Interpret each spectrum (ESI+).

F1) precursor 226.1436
76.0401:38.1 "C2H6NO2+" / 81.0706:12.8 "C6H9+" / 95.0862:12.9 "C7H11+" / 107.0860:15.7 "C8H11+" / 109.1017:100.0 "C8H13+" / 121.1015:12.1 "C9H13+" / 123.1172:32.5 "C9H15+" / 135.1172:24.5 "C10H15+ (loss of C2H5NO3)" / 151.1121:17.7 "C10H15O+ (loss of C2H5NO2)" / 158.0816:11.8 "C7H12NO3+ (loss of C5H8)" / 163.1120:49.4 "C11H15O+ (loss of CH5NO2)" / 180.1386:25.6 "C11H18NO+ (loss of CH2O2)" / 181.1226:13.7 "C11H17O2+ (loss of CH3NO)" / 226.1440:26.8 "C12H20NO3+ precursor"
Which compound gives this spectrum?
Composition C12H20NO3+; not identified further. Likely class: Carboxylic acids and derivatives. (p = 1.00). Elutes at 12.4 min.
Ranked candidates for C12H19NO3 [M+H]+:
  2-(3,7-dimethylocta-2,6-dienoylamino)acetic acid, CC(C)=CCCC(C)=CC(=O)NCC(=O)O (in silico): 12%
  (2-amino-2-oxoethyl) 3,7-dimethylocta-2,6-dienoate, CC(C)=CCCC(C)=CC(=O)OCC(N)=O: 3%
  2-(2-aminoacetyl)-3,7-dimethylocta-2,6-dienoic acid, CC(C)=CCCC(C)=C(C(=O)O)C(=O)CN: 3%
  something else: 82%

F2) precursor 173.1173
67.0551:48.7 "C5H7+" / 71.0863:6.8 / 81.0706:11.8 "C6H9+ (loss of C3H8O3)" / 83.0863:7.5 "C6H11+ (loss of C3H6O3)" / 85.0654:6.8 "C5H9O+ (loss of C4H8O2)" / 95.0861:17.5 "C7H11+ (loss of C2H6O3)" / 97.0653:5.9 "C6H9O+ (loss of C3H8O2)" / 99.0810:7.1 "C6H11O+ (loss of C3H6O2)" / 109.1016:100.0 "C8H13+ (loss of CH2O2 + H2O)" / 113.0601:8.6 "C6H9O2+ (loss of C3H8O)" / 127.1121:19.1 "C8H15O+ (loss of CH2O2)" / 137.0964:12.1 "C9H13O+ (loss of 2 H2O)" / 155.1070:12.1 "C9H15O2+ (loss of H2O)" / 173.1175:10.1 "C9H17O3+ precursor"
What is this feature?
Level 3: related to FA 9:2, with +H2O (+18.0106 Da). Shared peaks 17, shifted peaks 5. Ion formula C9H17O3+. Reads as water added: a hydrated form, or a less dehydrated ion of the same compound. The link is tentative. Elutes at 12.4 min.

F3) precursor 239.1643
95.0862:32.8 "C7H11+" / 107.0860:24.8 "C8H11+" / 109.1017:26.9 "C8H13+" / 111.0445:67.9 "C6H7O2+" / 113.0602:35.3 / 119.0859:26.1 "C9H11+" / 121.1016:47.7 "C9H13+" / 123.0809:100.0 "C8H11O+" / 135.1172:24.7 "C10H15+" / 163.1120:87.5 "C11H15O+ (loss of C3H8O2)" / 193.1224:28.1 / 221.1177:29.4 / 221.1537:40.3 "C14H21O2+ (loss of H2O)" / 239.1634:24.4 "C14H23O3+ precursor"
Annotation?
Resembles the [M+H]+ spectrum of Walleminone (C=C1CC(O)C(O)C(C)C(=O)CC2C1CC2(C)C, m/z 253.1798); the precursor differs by -CH2. 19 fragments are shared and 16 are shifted. Ion C14H23O3+, neutral C14H22O3. The link is tentative. Elutes at 12.4 min.

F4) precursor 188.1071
62.0610:3.1 "C2H8NO+" / 81.0706:1.9 "C6H9+" / 106.9051:1.7 / 109.1016:1.9 / 110.0605:14.8 "C6H8NO+ (loss of C6H6)" / 111.0808:2.5 "C7H11O+ (loss of C5H3N)" / 118.0656:1.8 "C8H8N+ (loss of C4H6O)" / 123.1171:3.0 / 124.0760:28.9 "C7H10NO+ (loss of C5H4)" / 125.0964:3.4 / 145.1012:2.2 "C11H13+ (loss of HNCO)" / 147.9314:2.2 / 153.0912:1.9 / 188.1073:100.0 "C12H14NO+ precursor"
Best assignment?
Composition C12H14NO+; not identified further. (p = 0.95). Elutes at 12.5 min.

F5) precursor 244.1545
95.0861:7.4 "C7H11+" / 105.0703:12.5 "C8H9+" / 107.0860:23.4 "C8H11+" / 109.0652:14.8 "C7H9O+" / 121.1015:14.3 "C9H13+" / 123.0810:10.2 "C8H11O+" / 135.1170:16.1 "C10H15+" / 145.1014:10.6 "C11H13+ (loss of CH9NO4)" / 163.1119:68.8 "C11H15O+ (loss of CH7NO3)" / 169.0862:66.5 "C9H13O3+ (loss of C3H9NO)" / 181.1226:30.0 "C11H17O2+ (loss of CH5NO2)" / 191.1069:29.6 "C12H15O2+ (loss of 2 H2O + NH3)" / 209.1176:21.0 "C12H17O3+ (loss of H2O + NH3)" / 227.1279:100.0 "C12H19O4+ (loss of NH3)"
Annotation?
Composition C12H22NO4+; not identified further. (p = 1.00). Elutes at 12.5 min.

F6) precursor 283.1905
81.0706:51.7 "C6H9+" / 89.0603:74.0 / 95.0860:62.9 "C7H11+" / 97.0654:45.8 "C6H9O+" / 107.0860:55.1 "C8H11+" / 109.0653:47.8 "C7H9O+" / 119.0859:45.2 "C9H11+" / 121.1015:53.6 "C9H13+" / 123.0808:59.8 "C8H11O+" / 133.1014:49.7 "C10H13+" / 149.0964:69.3 "C10H13O+" / 163.1120:49.4 "C11H15O+" / 229.1588:51.8 "C16H21O+ (loss of 3 H2O)" / 247.1697:100.0 "C16H23O2+ (loss of 2 H2O)"
What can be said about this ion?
Likely formula C16H26O4 ([M+H]+, ion C16H27O4+). (p = 0.94). Elutes at 12.5 min.

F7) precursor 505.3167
95.0861:58.0 "C7H11+" / 119.0859:53.5 "C9H11+" / 121.1016:55.3 "C9H13+" / 133.1015:56.8 "C10H13+" / 145.1014:60.4 "C11H13+" / 147.1171:56.4 "C11H15+" / 159.1170:63.5 "C12H15+" / 161.1327:74.6 "C12H17+" / 173.1328:100.0 "C13H17+" / 175.1485:62.8 "C13H19+" / 177.1277:64.6 "C12H17O+" / 187.1485:71.4 "C14H19+" / 189.1277:77.2 "C13H17O+" / 191.1435:91.5 "C13H19O+"
What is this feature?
Likely formula C29H44O7 ([M+H]+, ion C29H45O7+). (p = 0.97). Elutes at 12.5 min.

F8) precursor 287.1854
57.0345:26.6 "C3H5O+" / 67.0551:59.1 "C5H7+" / 81.0706:100.0 "C6H9+" / 93.0705:60.8 "C7H9+" / 95.0861:51.9 "C7H11+" / 103.0396:29.9 "C4H7O3+" / 107.0860:26.2 "C8H11+" / 121.1016:23.8 "C9H13+" / 133.1015:30.1 "C10H13+" / 135.1172:58.2 "C10H15+" / 149.1328:89.4 "C11H17+" / 159.1172:94.9 "C12H15+" / 177.1278:52.9 "C12H17O+" / 195.1385:45.2 "C12H19O2+ (loss of C3H8O3)"
Which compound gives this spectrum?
Composition C15H27O5+; not identified further. (p = 0.97). Elutes at 12.5 min.

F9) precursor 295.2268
67.0551:46.1 "C5H7+" / 71.0863:82.3 "C5H11+" / 81.0706:54.7 "C6H9+" / 83.0862:40.5 "C6H11+" / 93.0705:50.2 "C7H9+" / 95.0861:44.1 "C7H11+" / 97.1018:82.5 "C7H13+" / 99.0810:79.6 "C6H11O+" / 107.0860:51.7 "C8H11+" / 109.1017:35.4 "C8H13+" / 121.1016:33.3 "C9H13+" / 125.0965:100.0 "C8H13O+" / 151.1120:58.3 "C10H15O+" / 277.2169:50.0 "C18H29O2+ (loss of H2O)"
Best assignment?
Composition C18H31O3+; not identified further. (p = 1.00). Elutes at 12.5 min.

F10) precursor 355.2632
81.0706:89.9 "C6H9+" / 93.0705:35.5 "C7H9+" / 95.0861:48.6 "C7H11+" / 105.0704:39.3 "C8H9+" / 107.0860:47.9 "C8H11+" / 109.1016:39.7 "C8H13+" / 121.1016:45.7 "C9H13+" / 133.1015:57.5 "C10H13+" / 145.1014:65.4 "C11H13+" / 147.1170:52.0 "C11H15+" / 159.1171:100.0 "C12H15+" / 161.1327:37.0 "C12H17+" / 173.1329:36.5 "C13H17+" / 355.2642:92.4 "C24H35O2+ precursor"
Best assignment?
Tentative composition C24H35O2+. (p = 0.80). Elutes at 12.5 min.

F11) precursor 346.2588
81.0706:11.5 "C6H9+" / 95.0861:11.8 "C7H11+" / 107.0860:10.8 "C8H11+" / 109.1017:9.7 "C8H13+" / 121.1016:10.4 "C9H13+" / 133.1015:10.8 "C10H13+" / 153.0913:9.8 "C9H13O2+" / 167.1070:9.1 "C10H15O2+" / 173.1174:10.2 "C9H17O3+" / 195.1384:13.2 / 257.1904:12.6 "C18H25O+ (loss of H11NO4)" / 265.2169:9.9 "C17H29O2+ (loss of CH7NO3)" / 275.2010:80.3 "C18H27O2+ (loss of H9NO3)" / 293.2116:100.0 "C18H29O3+ (loss of 2 H2O + NH3)"
What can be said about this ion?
Likely formula C18H32O5 ([M+NH4]+, ion C18H36NO5+). (p = 0.95). Elutes at 12.5 min.

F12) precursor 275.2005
81.0705:28.4 "C6H9+" / 91.0549:34.3 "C7H7+" / 93.0705:23.2 "C7H9+" / 95.0861:34.6 "C7H11+" / 105.0703:38.4 "C8H9+" / 107.0860:22.3 "C8H11+" / 109.0653:43.2 "C7H9O+" / 119.0859:44.6 "C9H11+" / 121.1016:23.8 "C9H13+" / 133.1015:59.5 "C10H13+" / 145.1013:22.6 "C11H13+" / 147.1171:37.6 "C11H15+" / 169.0863:49.8 / 275.2010:100.0 "C18H27O2+ precursor"
Best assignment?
Composition C18H27O2+; not identified further. Likely class: Fatty Acyls. May be an in-source fragment. (p = 1.00). Elutes at 12.5 min.

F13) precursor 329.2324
81.0706:12.7 "C6H9+" / 95.0861:13.1 "C7H11+" / 107.0860:8.2 "C8H11+" / 109.1016:11.3 "C8H13+" / 121.1015:14.3 "C9H13+" / 133.1015:10.5 "C10H13+" / 147.1171:10.2 "C11H15+" / 153.0913:10.8 "C9H13O2+" / 167.1069:10.7 "C10H15O2+" / 247.2060:8.3 "C17H27O+ (loss of CH6O4)" / 257.1904:8.6 "C18H25O+ (loss of H8O4)" / 265.2167:11.6 "C17H29O2+ (loss of CH2O2 + H2O)" / 275.2010:49.4 "C18H27O2+ (loss of 3 H2O)" / 293.2115:100.0 "C18H29O3+ (loss of 2 H2O)"
Annotation?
Composition C18H33O5+; not identified further. Likely class: Fatty Acyls. (p = 1.00). Elutes at 12.5 min.

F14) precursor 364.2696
81.0706:5.9 "C6H9+" / 95.0861:5.7 "C7H11+" / 109.1016:5.7 "C8H13+" / 121.1015:6.5 "C9H13+" / 133.1015:5.0 "C10H13+" / 145.1014:4.6 "C11H13+" / 153.0913:8.2 "C9H13O2+" / 167.1069:7.9 "C10H15O2+" / 239.1797:5.5 / 247.2060:5.0 "C17H27O+" / 257.1904:10.2 / 265.2167:8.7 "C17H29O2+ (loss of CH9NO4)" / 275.2009:67.3 "C18H27O2+ (loss of H11NO4)" / 293.2114:100.0 "C18H29O3+ (loss of H9NO3)"
Which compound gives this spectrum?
Likely formula C18H34O6 ([M+NH4]+, ion C18H38NO6+). (p = 0.96). Elutes at 12.5 min.
Ranked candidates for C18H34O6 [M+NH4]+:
  Phloionic acid, O=C(O)CCCCCCCC(O)C(O)CCCCCCCC(=O)O: 46%
  something else: 54%

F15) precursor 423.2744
81.0706:12.1 "C6H9+" / 95.0861:12.2 "C7H11+" / 99.0810:8.9 "C6H11O+" / 159.1170:10.0 "C12H15+" / 189.1125:9.9 "C9H17O4+" / 195.1382:9.8 "C12H19O2+" / 277.2171:11.5 "C18H29O2+" / 278.2203:13.6 / 333.2221:14.8 "C24H29O+ (loss of H10O5)" / 341.2481:13.8 "C23H33O2+ (loss of CH6O4)" / 351.2323:62.6 "C24H31O2+ (loss of H8O4)" / 369.2428:100.0 "C24H33O3+ (loss of 3 H2O)" / 387.2536:65.2 "C24H35O4+ (loss of 2 H2O)" / 405.2649:33.9 "C24H37O5+ (loss of H2O)"
What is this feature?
Likely formula C24H38O6 ([M+H]+, ion C24H39O6+). Likely class: Steroids and steroid derivatives. (p = 0.85). Elutes at 12.5 min.
Ranked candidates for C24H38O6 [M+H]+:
  CC(CCC(=O)O)C1CCC2C3C(O)CC4CC(O)CCC4(C)C3C(=O)C(O)C12C: 16%
  CC(CCC(=O)O)C1CCC2C3C(=O)C(O)C4CC(O)CCC4(C)C3CC(O)C12C: 13%
  something else: 71%

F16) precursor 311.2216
67.0550:24.5 "C5H7+" / 81.0705:49.4 "C6H9+" / 93.0704:22.7 "C7H9+" / 95.0860:44.9 "C7H11+" / 107.0859:25.0 "C8H11+" / 109.1015:34.9 "C8H13+" / 121.1014:41.3 "C9H13+" / 133.1013:31.1 "C10H13+" / 135.1170:19.4 "C10H15+" / 147.1169:26.5 "C11H15+" / 153.0911:22.1 "C9H13O2+" / 167.1068:19.4 "C10H15O2+" / 275.2008:69.4 "C18H27O2+ (loss of 2 H2O)" / 293.2113:100.0 "C18H29O3+ (loss of H2O)"
What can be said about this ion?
Composition C18H31O4+; not identified further. Likely class: Fatty Acyls. (p = 1.00). Elutes at 12.5 min.

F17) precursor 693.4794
81.0705:2.3 / 109.1015:2.4 / 121.1014:3.0 / 153.0911:6.3 "C9H13O2+" / 159.1168:2.6 / 167.1067:6.4 "C10H15O2+" / 173.1172:2.7 / 239.1794:4.1 "C18H23+" / 247.2057:2.6 / 257.1901:9.4 "C18H25O+" / 265.2165:6.7 "C17H29O2+" / 275.2004:64.8 "C18H27O2+" / 293.2109:100.0 "C18H29O3+" / 311.2218:12.5 "C18H31O4+"
What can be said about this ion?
Composition C36H69O12+; not identified further. Likely class: Fatty Acyls. (p = 0.93). Elutes at 12.5 min.
Ranked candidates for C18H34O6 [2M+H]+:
  Phloionic acid, O=C(O)CCCCCCCC(O)C(O)CCCCCCCC(=O)O: 20%
  something else: 80%

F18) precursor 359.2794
81.0706:95.9 "C6H9+" / 93.0705:26.3 "C7H9+" / 95.0861:100.0 "C7H11+" / 107.0861:42.5 "C8H11+" / 109.1017:86.1 "C8H13+" / 111.0809:37.2 "C7H11O+" / 121.1016:67.9 "C9H13+" / 123.1172:53.2 "C9H15+" / 135.1172:61.4 "C10H15+" / 137.1328:52.1 "C10H17+" / 149.1328:56.3 "C11H17+" / 177.1642:39.7 "C13H21+" / 249.1852:30.0 / 305.2483:55.8 "C20H33O2+ (loss of 3 H2O)"
Identity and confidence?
Likely formula C20H38O5 ([M+H]+, ion C20H39O5+). (p = 0.95). Elutes at 12.5 min.

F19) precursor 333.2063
67.0551:8.4 "C5H7+" / 81.0706:21.4 "C6H9+" / 95.0862:25.4 "C7H11+" / 99.0810:5.6 "C6H11O+" / 109.1017:14.7 "C8H13+" / 121.1016:7.5 "C9H13+" / 123.1173:8.8 "C9H15+" / 135.1171:6.2 "C10H15+" / 205.1229:7.5 "C13H17O2+" / 231.1384:6.5 "C15H19O2+" / 241.1954:27.8 "C18H25+ (loss of C2H4O4)" / 269.1907:26.2 "C19H25O+ (loss of CH2O2 + H2O)" / 279.2330:8.1 / 287.2011:100.0 "C19H27O2+ (loss of CH2O2)"
What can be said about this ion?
Likely formula C20H28O4 ([M+H]+, ion C20H29O4+). (p = 0.80). Elutes at 12.6 min.
Ranked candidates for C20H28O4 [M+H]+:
  Gibberellin A12, C=C1CC23CC1CCC2C1(C)CCCC(C)(C(=O)O)C1C3C(=O)O: 9%
  pinusolidic acid, C=C1CCC2C(C)(C(=O)O)CCCC2(C)C1CCC1=CCOC1=O: 3%
  something else: 88%

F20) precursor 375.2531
81.0706:34.1 "C6H9+" / 95.0862:40.1 "C7H11+" / 109.0653:37.8 "C7H9O+" / 109.1017:28.1 "C8H13+" / 111.0810:24.8 "C7H11O+" / 121.1016:23.5 "C9H13+" / 123.1173:22.5 "C9H15+" / 213.1279:29.8 "C15H17O+" / 231.1382:29.0 "C15H19O2+" / 239.1437:24.1 / 257.1541:50.5 "C17H21O2+" / 321.2212:83.6 "C23H29O+ (loss of 3 H2O)" / 339.2322:100.0 "C23H31O2+ (loss of 2 H2O)" / 357.2416:36.2
Best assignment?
Composition C23H35O4+; not identified further. (p = 1.00). Elutes at 12.6 min.

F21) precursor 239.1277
95.0862:49.5 "C7H11+" / 109.1017:44.7 "C8H13+" / 111.0446:50.0 "C6H7O2+" / 113.0602:49.2 "C6H9O2+" / 119.0860:45.9 "C9H11+" / 121.1016:59.9 "C9H13+" / 123.0809:98.5 "C8H11O+" / 161.0964:45.4 "C11H13O+ (loss of C2H6O3)" / 175.1121:70.8 "C12H15O+ (loss of CH2O2 + H2O)" / 179.1072:100.0 "C11H15O2+ (loss of C2H4O2)" / 193.1225:78.4 "C12H17O2+ (loss of CH2O2)" / 203.1071:65.7 "C13H15O2+ (loss of 2 H2O)" / 221.1176:84.4 "C13H17O3+ (loss of H2O)" / 221.1534:60.9
What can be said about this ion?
Likely formula C13H18O4 ([M+H]+, ion C13H19O4+). (p = 0.79). Elutes at 12.6 min.

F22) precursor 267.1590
81.0706:54.4 "C6H9+" / 95.0862:90.1 "C7H11+" / 109.0654:66.8 "C7H9O+" / 109.1017:68.6 "C8H13+" / 113.0602:63.9 "C6H9O2+" / 121.1016:67.4 "C9H13+" / 123.0809:100.0 "C8H11O+" / 133.1016:52.2 "C10H13+" / 137.0966:57.5 "C9H13O+" / 197.1543:55.0 "C12H21O2+ (loss of C3H2O2)" / 203.1436:54.0 "C14H19O+ (loss of CH2O2 + H2O)" / 209.1174:56.4 "C12H17O3+ (loss of C3H6O)" / 231.1385:68.4 "C15H19O2+ (loss of 2 H2O)" / 249.1489:56.5 "C15H21O3+ (loss of H2O)"
Identity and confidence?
Composition C15H23O4+; not identified further. (p = 1.00). Elutes at 12.6 min.
Ranked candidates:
  Dihydroartemisinin, CC1CCC2C(C)C(O)OC3OC4(C)CCC1C32OO4 as [M+H-H2O]+: 8%
  CC1=COC2OC3(C)CCC4C(C)CCC1C24OO3 as [M+H]+: 5%
  Deoxyartemisinin, CC1CCC2C(C)C(=O)OC3OC4(C)CCC1C32O4 as [M+H]+: 4%
  something else: 83%

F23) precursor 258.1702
95.0861:2.6 / 105.0704:2.2 / 109.1018:2.5 / 111.0809:48.2 "C7H11O+" / 113.0601:100.0 "C6H9O2+" / 121.0288:3.6 / 121.1015:4.5 "C9H13+" / 123.0809:2.7 / 177.1276:8.3 "C12H17O+ (loss of CH7NO3)" / 183.1020:2.5 / 195.1385:12.7 "C12H19O2+ (loss of CH5NO2)" / 205.1228:8.5 "C13H17O2+ (loss of 2 H2O + NH3)" / 223.1331:37.3 "C13H19O3+ (loss of H2O + NH3)" / 241.1437:11.1 "C13H21O4+ (loss of NH3)"
What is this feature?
Composition C13H24NO4+; not identified further. Likely class: Lactones. (p = 1.00). Elutes at 12.6 min.

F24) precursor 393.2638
95.0861:20.8 / 171.1171:20.5 "C13H15+" / 195.1174:18.6 "C15H15+" / 213.1279:36.8 "C15H17O+" / 231.1382:39.1 "C15H19O2+" / 239.1434:37.9 / 257.1541:81.0 / 271.1700:18.9 / 277.1953:26.7 "C21H25+" / 283.1700:22.4 / 303.2111:25.8 "C23H27+ (loss of H10O5)" / 321.2221:97.5 "C23H29O+ (loss of H8O4)" / 339.2326:100.0 "C23H31O2+ (loss of 3 H2O)" / 357.2429:33.0 "C23H33O3+ (loss of 2 H2O)"
What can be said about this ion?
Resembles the [M+H]+ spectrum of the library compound (CC(C=CC(=O)O)C1CCC2C3C(O)C(O)C4CC(O)CCC4(C)C3CCC12C, m/z 407.2792); the precursor differs by -CH2. (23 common, 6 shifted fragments) Ion C23H37O5+, neutral C23H36O5. The link is tentative. Elutes at 12.6 min.

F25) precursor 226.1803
69.0344:36.5 "C4H5O+" / 107.0861:14.5 "C8H11+" / 109.0653:33.6 "C7H9O+" / 109.1017:21.7 "C8H13+" / 121.1016:20.4 "C9H13+" / 123.0809:32.4 "C8H11O+" / 123.1173:16.1 "C9H15+" / 125.0965:29.2 "C8H13O+" / 153.0913:14.6 "C9H13O2+ (loss of C4H11N)" / 163.1121:18.5 "C11H15O+ (loss of C2H9NO)" / 169.0862:36.0 / 173.1329:28.7 "C13H17+ (loss of 2 H2O + NH3)" / 191.1435:100.0 "C13H19O+ (loss of H2O + NH3)" / 209.1541:82.1 "C13H21O2+ (loss of NH3)"
Which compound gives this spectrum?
Composition C13H24NO2+; not identified further. (p = 1.00). Elutes at 12.6 min.

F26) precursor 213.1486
67.0551:34.2 "C5H7+" / 81.0706:57.9 "C6H9+" / 85.0292:36.0 "C4H5O2+" / 93.0706:65.1 "C7H9+" / 95.0862:54.8 "C7H11+" / 97.0654:41.0 "C6H9O+" / 107.0861:57.5 "C8H11+" / 111.0810:40.2 "C7H11O+" / 115.0758:36.8 "C6H11O2+ (loss of C6H10O)" / 121.1017:34.1 "C9H13+ (loss of C3H8O3)" / 135.1172:100.0 "C10H15+ (loss of C2H6O3)" / 137.0964:36.0 "C9H13O+ (loss of C3H8O2)" / 149.1328:44.9 "C11H17+ (loss of CH2O2 + H2O)" / 177.1279:34.4 "C12H17O+ (loss of 2 H2O)"
What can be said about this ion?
Composition C12H21O3+; not identified further. (p = 1.00). Elutes at 12.6 min.

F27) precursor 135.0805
59.0502:10.9 "C3H7O+ (loss of C6H4)" / 67.0551:8.2 "C5H7+ (loss of C4H4O)" / 73.0293:8.9 / 73.0656:63.2 / 79.0550:42.7 "C6H7+ (loss of C3H4O)" / 81.0706:7.6 "C6H9+ (loss of C3H2O)" / 89.0604:12.2 / 91.0549:17.1 "C7H7+ (loss of C2H4O)" / 93.0706:47.9 "C7H9+ (loss of C2H2O)" / 95.0498:33.7 "C6H7O+ (loss of C3H4)" / 105.0453:13.2 / 107.0497:100.0 "C7H7O+ (loss of C2H4)" / 107.0861:69.4 "C8H11+ (loss of CO)" / 135.0808:65.8 "C9H11O+ precursor"
Identity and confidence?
Composition C9H11O+; not identified further. (p = 1.00). Elutes at 12.6 min.

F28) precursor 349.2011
81.0706:22.2 "C6H9+" / 95.0862:20.4 "C7H11+" / 239.1802:16.3 "C18H23+" / 257.1544:21.9 "C17H21O2+ (loss of C3H8O3)" / 267.1750:18.0 "C19H23O+ (loss of CH6O4)" / 276.2046:36.9 / 277.2078:29.5 / 285.1856:92.6 "C19H25O2+ (loss of CH2O2 + H2O)" / 294.2152:56.6 / 295.1703:72.1 "C20H23O2+ (loss of 3 H2O)" / 295.2188:50.5 / 313.1807:100.0 "C20H25O3+ (loss of 2 H2O)" / 331.1908:35.1 "C20H27O4+ (loss of H2O)" / 349.1991:16.6 "C20H29O5+ precursor"
Annotation?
Composition C20H29O5+; not identified further. (p = 1.00). Elutes at 12.6 min.

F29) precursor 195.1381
57.0708:11.1 "C4H9+" / 79.0550:43.9 "C6H7+" / 81.0706:15.6 "C6H9+" / 83.0499:11.8 "C5H7O+" / 93.0705:52.1 "C7H9+" / 107.0861:24.1 "C8H11+ (loss of C4H8O2)" / 121.1016:11.8 "C9H13+ (loss of C3H6O2)" / 125.0601:20.6 "C7H9O2+ (loss of C5H10)" / 135.1171:100.0 "C10H15+ (loss of C2H4O2)" / 139.0757:11.8 "C8H11O2+ (loss of C4H8)" / 145.0287:23.5 / 149.1328:16.2 "C11H17+ (loss of CH2O2)" / 177.0550:46.5 / 177.1278:13.3 "C12H17O+ (loss of H2O)"
Best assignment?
Composition C12H19O2+; not identified further. (p = 1.00). Elutes at 12.6 min.

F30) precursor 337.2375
81.0707:92.0 "C6H9+" / 93.0705:64.2 "C7H9+" / 95.0499:79.2 "C6H7O+" / 95.0862:83.8 "C7H11+" / 107.0861:100.0 "C8H11+" / 109.0653:95.9 "C7H9O+" / 109.1017:96.7 "C8H13+" / 119.0860:52.9 "C9H11+" / 121.1016:67.3 "C9H13+" / 123.0808:51.1 "C8H11O+" / 123.1174:52.8 "C9H15+" / 135.0809:61.2 "C9H11O+" / 135.1173:59.1 "C10H15+" / 181.0502:80.2 "C9H9O4+"
Which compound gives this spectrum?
Likely formula C20H32O4 ([M+H]+, ion C20H33O4+). (p = 0.74). Elutes at 12.6 min.

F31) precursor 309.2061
81.0707:45.5 "C6H9+" / 93.0706:37.3 "C7H9+" / 95.0861:61.0 "C7H11+" / 107.0861:41.3 "C8H11+" / 109.0653:38.8 "C7H9O+" / 119.0860:36.6 "C9H11+" / 121.1017:49.8 "C9H13+" / 123.0808:100.0 "C8H11O+" / 137.0965:51.8 "C9H13O+" / 192.0659:40.4 / 251.1261:45.9 / 273.1865:79.0 "C18H25O2+ (loss of 2 H2O)" / 291.1973:88.1 "C18H27O3+ (loss of H2O)" / 309.2059:33.6 "C18H29O4+ precursor"
What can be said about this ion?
Composition C18H29O4+; not identified further. (p = 1.00). Elutes at 12.6 min.

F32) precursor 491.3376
95.0862:55.5 "C7H11+" / 119.0860:50.6 "C9H11+" / 145.1014:68.8 "C11H13+" / 147.1172:54.8 "C11H15+" / 149.1328:50.3 "C11H17+" / 159.1172:52.2 "C12H15+" / 173.1329:100.0 "C13H17+" / 175.1485:62.6 / 187.1486:79.6 "C14H19+" / 191.1435:80.4 "C13H19O+" / 199.1487:51.2 "C15H19+" / 205.1593:49.8 "C14H21O+" / 437.3065:49.2 "C29H41O3+ (loss of 3 H2O)" / 455.3178:49.6 "C29H43O4+ (loss of 2 H2O)"
Identity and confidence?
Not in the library, but it fragments like Gymnemagenin (CC1(C)CC2C3=CCC4C5(C)CCC(O)C(C)(CO)C5CCC4(C)C3(C)CC(O)C2(CO)C(O)C1O) offset by -16.0313 = -CH4. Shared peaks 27, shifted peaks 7. Ion C29H47O6+, neutral C29H46O6. The link is tentative. Elutes at 12.6 min.

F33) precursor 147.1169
55.0553:3.0 "C4H7+ (loss of C7H8)" / 67.0550:6.5 "C5H7+ (loss of C6H8)" / 69.0708:4.1 "C5H9+ (loss of C6H6)" / 79.0550:6.4 "C6H7+ (loss of C5H8)" / 81.0705:5.6 "C6H9+ (loss of C5H6)" / 84.0814:3.3 / 91.0549:34.9 "C7H7+ (loss of C4H8)" / 93.0704:3.6 "C7H9+ (loss of C4H6)" / 101.0602:5.1 / 105.0704:57.9 "C8H9+ (loss of C3H6)" / 106.9053:3.0 / 119.0859:67.0 "C9H11+ (loss of C2H4)" / 123.9647:6.1 / 147.1170:100.0 "C11H15+ precursor"
What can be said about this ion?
Composition C11H15+; not identified further. (p = 1.00). Elutes at 12.7 min.

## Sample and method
Organism: Mus musculus
Acquired on: Q-Exactive
Study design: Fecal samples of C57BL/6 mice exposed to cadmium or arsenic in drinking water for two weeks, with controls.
Medium: drinking water
Strain: C57BL/6
Time: 2 weeks exposure
Material: feces
Method: nanoLC Q-Exactive positive DDA
Dataset: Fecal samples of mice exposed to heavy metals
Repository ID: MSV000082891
